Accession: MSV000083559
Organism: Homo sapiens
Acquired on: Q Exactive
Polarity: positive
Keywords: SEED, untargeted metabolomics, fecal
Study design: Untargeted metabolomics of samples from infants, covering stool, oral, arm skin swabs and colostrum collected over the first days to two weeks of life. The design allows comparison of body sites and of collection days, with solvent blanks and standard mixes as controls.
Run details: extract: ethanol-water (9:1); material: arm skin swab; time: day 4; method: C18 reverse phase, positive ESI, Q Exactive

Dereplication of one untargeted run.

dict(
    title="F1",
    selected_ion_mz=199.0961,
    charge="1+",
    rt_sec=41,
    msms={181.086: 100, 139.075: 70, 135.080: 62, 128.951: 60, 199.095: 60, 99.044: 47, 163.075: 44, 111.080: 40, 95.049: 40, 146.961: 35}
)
No confident match or formula.

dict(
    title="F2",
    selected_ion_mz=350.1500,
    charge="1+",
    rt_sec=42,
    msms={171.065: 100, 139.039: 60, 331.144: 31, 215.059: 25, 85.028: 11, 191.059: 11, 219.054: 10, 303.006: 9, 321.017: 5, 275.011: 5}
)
Unassigned.

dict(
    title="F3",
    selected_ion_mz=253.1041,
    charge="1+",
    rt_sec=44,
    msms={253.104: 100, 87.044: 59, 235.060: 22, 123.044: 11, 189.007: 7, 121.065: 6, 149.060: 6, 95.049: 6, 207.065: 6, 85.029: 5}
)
Composition C11H18NaO5+; not identified further. Another ion of the same compound would help confirm this. Estimated probability 0.93.
Annotated peaks: 85.029 C4H5O2+ | 87.044 C4H7O2+ | 95.049 C6H7O+ | 121.065 C8H9O+ | 123.044 C7H7O2+ | 149.060 C9H9O2+ | 253.104 precursor

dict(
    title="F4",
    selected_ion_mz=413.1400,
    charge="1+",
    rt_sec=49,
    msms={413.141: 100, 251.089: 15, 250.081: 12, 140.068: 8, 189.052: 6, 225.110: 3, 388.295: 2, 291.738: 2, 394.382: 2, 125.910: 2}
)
C17H26NaO10+; most likely C17H26O10 as [M+Na]+. No structure assigned. Estimated probability 0.95.
Annotated peaks: 189.052 C9H10NaO3+ | 225.110 C10H18NaO4+ | 250.081 C11H15NaO5+• | 251.089 C11H16NaO5+ | 413.141 precursor
Structure candidates for C17H26O10 [M+Na]+, most likely first: COc1cc(CC(O)CO)cc(OC)c1OC1OC(CO)C(O)C(O)C1O, p=48% | none of these, p=52%

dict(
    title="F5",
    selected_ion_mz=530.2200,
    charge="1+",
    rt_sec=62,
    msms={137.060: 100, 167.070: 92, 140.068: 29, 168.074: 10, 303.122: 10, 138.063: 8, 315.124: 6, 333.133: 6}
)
C24H36NO12+; most likely C24H32O12 as [M+NH4]+. No structure assigned. Estimated probability 0.99.
Annotated peaks: 137.060 C8H9O2+ | 167.070 C9H11O3+ | 303.122 C17H19O5+ | 333.133 C18H21O6+

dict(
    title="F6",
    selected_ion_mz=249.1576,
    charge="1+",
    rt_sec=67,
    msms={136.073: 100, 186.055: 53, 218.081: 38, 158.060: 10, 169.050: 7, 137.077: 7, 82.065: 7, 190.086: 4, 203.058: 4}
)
Composition C12H22N2NaO2+; not identified further. Another ion of the same compound would help confirm this. Estimated probability 0.96.
Annotated peaks: 82.065 C5H8N+ | 136.073 C6H11NNaO+

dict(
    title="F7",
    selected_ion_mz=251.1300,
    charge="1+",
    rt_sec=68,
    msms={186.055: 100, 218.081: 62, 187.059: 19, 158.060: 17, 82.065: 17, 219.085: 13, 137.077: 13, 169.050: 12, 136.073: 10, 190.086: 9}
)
No annotation.

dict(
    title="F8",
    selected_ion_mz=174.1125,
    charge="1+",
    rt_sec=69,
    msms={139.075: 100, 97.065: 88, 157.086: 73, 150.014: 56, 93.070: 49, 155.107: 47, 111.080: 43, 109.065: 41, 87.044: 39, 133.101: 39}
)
Composition C8H16NO3+; not identified further. Estimated probability 1.00.
Annotated peaks: 87.044 C4H7O2+ | 93.070 C7H9+ | 97.065 C6H9O+ | 109.065 C7H9O+ | 111.080 C7H11O+ | 139.075 C8H11O2+ | 157.086 C8H13O3+
